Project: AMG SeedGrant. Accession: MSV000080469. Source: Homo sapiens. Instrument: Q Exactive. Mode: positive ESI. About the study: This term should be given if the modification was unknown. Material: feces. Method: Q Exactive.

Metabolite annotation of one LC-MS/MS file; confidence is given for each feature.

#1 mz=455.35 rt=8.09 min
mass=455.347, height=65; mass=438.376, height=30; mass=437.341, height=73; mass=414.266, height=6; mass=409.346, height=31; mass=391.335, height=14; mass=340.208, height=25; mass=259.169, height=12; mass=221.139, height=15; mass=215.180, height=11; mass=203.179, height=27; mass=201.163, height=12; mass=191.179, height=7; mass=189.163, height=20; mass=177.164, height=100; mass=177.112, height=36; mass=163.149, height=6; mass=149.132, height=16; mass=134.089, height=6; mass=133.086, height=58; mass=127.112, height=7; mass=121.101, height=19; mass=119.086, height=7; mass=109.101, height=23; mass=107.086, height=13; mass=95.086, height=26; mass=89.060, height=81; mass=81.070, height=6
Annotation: Tentative: Betulonic acid (C30H46O3, [M+H]+), C=C(C)C1CCC2(C(=O)O)CCC3(C)C(CCC4C5(C)CCC(=O)C(C)(C)C5CCC43C)C12, or a close isomer. (Lipids and lipid-like molecules > Prenol lipids)

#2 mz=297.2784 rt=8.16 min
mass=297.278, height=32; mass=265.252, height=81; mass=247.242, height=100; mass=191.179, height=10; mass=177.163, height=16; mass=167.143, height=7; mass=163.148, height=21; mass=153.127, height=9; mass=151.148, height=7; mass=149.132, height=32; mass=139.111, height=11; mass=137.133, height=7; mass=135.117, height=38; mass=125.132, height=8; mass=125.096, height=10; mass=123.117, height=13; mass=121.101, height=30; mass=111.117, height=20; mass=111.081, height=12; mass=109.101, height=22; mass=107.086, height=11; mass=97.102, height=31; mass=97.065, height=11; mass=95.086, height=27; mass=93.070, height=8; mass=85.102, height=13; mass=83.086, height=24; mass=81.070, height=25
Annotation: Main product ions: 265.252 C18H33O+, 247.242 C18H31+, 149.132 C11H17+, 135.117 C10H15+, 121.101 C9H13+, 97.102 C7H13+. Level 4: C19H36O2 | [M+H]+.

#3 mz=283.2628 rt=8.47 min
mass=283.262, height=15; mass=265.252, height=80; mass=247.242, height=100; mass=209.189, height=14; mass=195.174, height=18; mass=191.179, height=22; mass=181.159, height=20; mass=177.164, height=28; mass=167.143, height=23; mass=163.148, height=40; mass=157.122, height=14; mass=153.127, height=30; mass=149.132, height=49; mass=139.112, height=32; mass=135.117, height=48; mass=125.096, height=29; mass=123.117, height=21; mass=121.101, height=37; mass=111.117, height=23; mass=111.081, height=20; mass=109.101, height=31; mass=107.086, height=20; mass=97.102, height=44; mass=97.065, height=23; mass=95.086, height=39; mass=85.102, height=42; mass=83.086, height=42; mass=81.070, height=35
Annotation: C18H34O2, seen as [M+H]+: FA 18:1. The chain is known only by its carbons and double bonds. Class: fatty acid.

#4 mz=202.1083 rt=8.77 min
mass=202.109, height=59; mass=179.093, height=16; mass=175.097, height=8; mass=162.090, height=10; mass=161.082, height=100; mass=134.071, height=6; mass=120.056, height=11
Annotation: Assigned ions: 161.082 C8H9N4+, 134.071 C7H8N3+, 120.056 C6H6N3+. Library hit: Zeatin; C10H13N5O; [M+H-H2O]+; C(C=C(C)CO)Nc1ncnc2[nH]cnc12. Compound class: Organoheterocyclic compounds / Imidazopyrimidines.

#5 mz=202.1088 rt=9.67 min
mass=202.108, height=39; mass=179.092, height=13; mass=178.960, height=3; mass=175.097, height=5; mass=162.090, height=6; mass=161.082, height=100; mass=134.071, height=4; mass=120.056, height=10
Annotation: Fragment formulas: 161.082 C8H9N4+, 120.056 C6H6N3+. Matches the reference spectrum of Zeatin. Formula C10H13N5O, ion [M+H-H2O]+, structure CC(=CCNc1ncnc2[nH]cnc12)CO. Class: Imidazopyrimidines.

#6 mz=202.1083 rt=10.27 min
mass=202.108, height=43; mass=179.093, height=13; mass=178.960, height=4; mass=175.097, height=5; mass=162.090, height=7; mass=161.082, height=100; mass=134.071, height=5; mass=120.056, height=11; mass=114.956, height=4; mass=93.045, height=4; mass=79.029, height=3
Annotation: Peaks explained: 161.082 C8H9N4+, 134.071 C7H8N3+, 120.056 C6H6N3+. [M+H-H2O]+, C10H13N5O, CC(=CCNc1ncnc2[nH]cnc12)CO, Zeatin [level 2] Regioisomers cannot be ruled out by MS2. (Organoheterocyclic compounds / Imidazopyrimidines)

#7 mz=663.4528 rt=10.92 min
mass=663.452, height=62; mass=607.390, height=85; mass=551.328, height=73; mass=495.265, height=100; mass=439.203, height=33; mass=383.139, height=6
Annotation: [M+H]+ of Tris(2,4-di-tert-butylphenyl)phosphate (C42H63O4P); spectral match. CC(C)(C)c1ccc(OP(=O)(Oc2ccc(C(C)(C)C)cc2C(C)(C)C)Oc2ccc(C(C)(C)C)cc2C(C)(C)C)c(C(C)(C)C)c1. Class: Organic acids and derivatives / Organic phosphoric acids and derivatives.

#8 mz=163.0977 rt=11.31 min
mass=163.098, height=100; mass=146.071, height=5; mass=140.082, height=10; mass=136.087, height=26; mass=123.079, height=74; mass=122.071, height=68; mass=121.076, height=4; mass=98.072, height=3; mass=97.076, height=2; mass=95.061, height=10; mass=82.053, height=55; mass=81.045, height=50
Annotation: Fragments: 136.087 C7H10N3+, 122.071 C6H8N3+, 95.061 C5H7N2+, 81.045 C4H5N2+. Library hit: CCc1noc(C2CN=CNC2)n1; C8H12N4O; [M+H-H2O]+. Compound class: Organoheterocyclic compounds.
